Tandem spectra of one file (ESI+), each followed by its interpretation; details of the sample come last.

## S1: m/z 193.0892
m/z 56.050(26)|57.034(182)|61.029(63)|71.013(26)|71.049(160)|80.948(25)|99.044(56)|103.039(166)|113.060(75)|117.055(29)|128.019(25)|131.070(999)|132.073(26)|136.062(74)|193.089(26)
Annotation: Level 3: related to the [M+H]+ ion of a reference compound, C[S+](C)CCC(O)CC(=O)[O-], with +CH2 (+14.0157 Da). Formula C8H16O3S, [M+H]+. The scaffold is a hypothesis. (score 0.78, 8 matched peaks). RT 0.4 min.
Peak formulas, by exact mass: 193.089 = C8H17O3S+ (precursor); 131.070 = C6H11O3+ (loss of C2H6S); 117.055 = C5H9O3+ (loss of C3H8S); 113.060 = C6H9O2+ (loss of C2H8OS); 103.039 = C4H7O3+ (loss of C4H10S); 99.044 = C5H7O2+ (loss of C3H10OS); 71.049 = C4H7O+; 71.013 = C3H3O2+; 61.029 = C2H5O2+; 57.034 = C3H5O+

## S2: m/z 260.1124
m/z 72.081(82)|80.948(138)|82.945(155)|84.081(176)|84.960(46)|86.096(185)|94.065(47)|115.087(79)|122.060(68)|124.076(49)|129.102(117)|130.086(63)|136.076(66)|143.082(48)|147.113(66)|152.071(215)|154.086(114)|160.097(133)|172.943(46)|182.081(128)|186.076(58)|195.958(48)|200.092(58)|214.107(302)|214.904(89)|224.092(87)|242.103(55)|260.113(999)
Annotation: C11H18NO6+; most likely C11H17NO6 as [M+H]+. No structure assigned. Estimated probability 0.82. RT 0.5 min.
Peak formulas, by exact mass: 260.113 = C11H18NO6+ (precursor); 242.103 = C11H16NO5+ (loss of H2O); 224.092 = C11H14NO4+ (loss of 2 H2O); 214.107 = C10H16NO4+ (loss of CH2O2); 200.092 = C9H14NO4+ (loss of C2H4O2); 186.076 = C8H12NO4+ (loss of C3H6O2); 182.081 = C9H12NO3+ (loss of C2H6O3); 160.097 = C7H14NO3+; 154.086 = C8H12NO2+; 152.071 = C8H10NO2+; 136.076 = C8H10NO+; 130.086 = C6H12NO2+; 124.076 = C7H10NO+; 122.060 = C7H8NO+; 94.065 = C6H8N+; 86.096 = C5H12N+; 84.081 = C5H10N+; 72.081 = C4H10N+

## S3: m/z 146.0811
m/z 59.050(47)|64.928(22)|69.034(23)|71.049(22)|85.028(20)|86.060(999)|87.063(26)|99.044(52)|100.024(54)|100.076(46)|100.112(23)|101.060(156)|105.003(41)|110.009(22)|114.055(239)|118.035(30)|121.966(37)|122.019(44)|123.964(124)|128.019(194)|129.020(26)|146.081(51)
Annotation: C6H12NO3+; most likely C6H11NO3 as [M+H]+. No structure assigned. Estimated probability 0.93. RT 0.6 min.
Peak formulas, by exact mass: 146.081 = C6H12NO3+ (precursor); 114.055 = C5H8NO2+ (loss of CH4O); 101.060 = C5H9O2+ (loss of CH3NO); 100.076 = C5H10NO+ (loss of CH2O2); 99.044 = C5H7O2+ (loss of CH5NO); 86.060 = C4H8NO+ (loss of C2H4O2); 59.050 = C3H7O+ (loss of C3H5NO2)

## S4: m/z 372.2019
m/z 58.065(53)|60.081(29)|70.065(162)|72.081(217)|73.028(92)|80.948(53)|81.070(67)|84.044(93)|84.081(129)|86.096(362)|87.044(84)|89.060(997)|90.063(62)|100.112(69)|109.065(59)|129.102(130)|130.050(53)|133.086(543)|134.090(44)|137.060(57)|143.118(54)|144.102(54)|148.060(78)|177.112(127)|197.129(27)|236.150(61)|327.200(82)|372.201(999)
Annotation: The ion is best explained as C18H30NO7+. RT 1.6 min.
Peak formulas, by exact mass: 372.201 = C18H30NO7+ (precursor); 236.150 = C10H22NO5+; 177.112 = C8H17O4+; 148.060 = C5H10NO4+; 144.102 = C7H14NO2+; 137.060 = C8H9O2+; 130.050 = C5H8NO3+; 109.065 = C7H9O+; 100.112 = C6H14N+; 89.060 = C4H9O2+; 87.044 = C4H7O2+; 86.096 = C5H12N+; 84.081 = C5H10N+; 84.044 = C4H6NO+; 81.070 = C6H9+; 73.028 = C3H5O2+; 72.081 = C4H10N+; 70.065 = C4H8N+; 58.065 = C3H8N+

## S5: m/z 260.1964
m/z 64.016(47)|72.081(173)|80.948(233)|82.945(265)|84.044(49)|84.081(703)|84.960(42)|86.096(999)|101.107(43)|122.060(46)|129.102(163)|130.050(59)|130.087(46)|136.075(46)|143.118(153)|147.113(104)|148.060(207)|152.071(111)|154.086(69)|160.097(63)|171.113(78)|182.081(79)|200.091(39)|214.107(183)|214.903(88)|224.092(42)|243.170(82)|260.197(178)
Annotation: C12H26N3O3+; most likely C12H25N3O3 as [M+H]+. No structure assigned. Estimated probability 0.88. RT 0.4 min.
Peak formulas, by exact mass: 260.197 = C12H26N3O3+ (precursor); 243.170 = C12H23N2O3+ (loss of NH3); 171.113 = C8H15N2O2+ (loss of C4H11NO); 160.097 = C7H14NO3+; 147.113 = C6H15N2O2+; 143.118 = C7H15N2O+; 136.075 = C8H10NO+; 130.087 = C6H12NO2+; 130.050 = C5H8NO3+; 129.102 = C6H13N2O+; 122.060 = C7H8NO+; 101.107 = C5H13N2+; 86.096 = C5H12N+; 84.081 = C5H10N+; 84.044 = C4H6NO+; 72.081 = C4H10N+

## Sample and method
Source given for the study: environmental samples
Mass spectrometer: Q Exactive
Preparation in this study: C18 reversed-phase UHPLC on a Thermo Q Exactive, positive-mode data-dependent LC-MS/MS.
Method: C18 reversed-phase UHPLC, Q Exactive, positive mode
Data set: EMP 500 Metabolomics
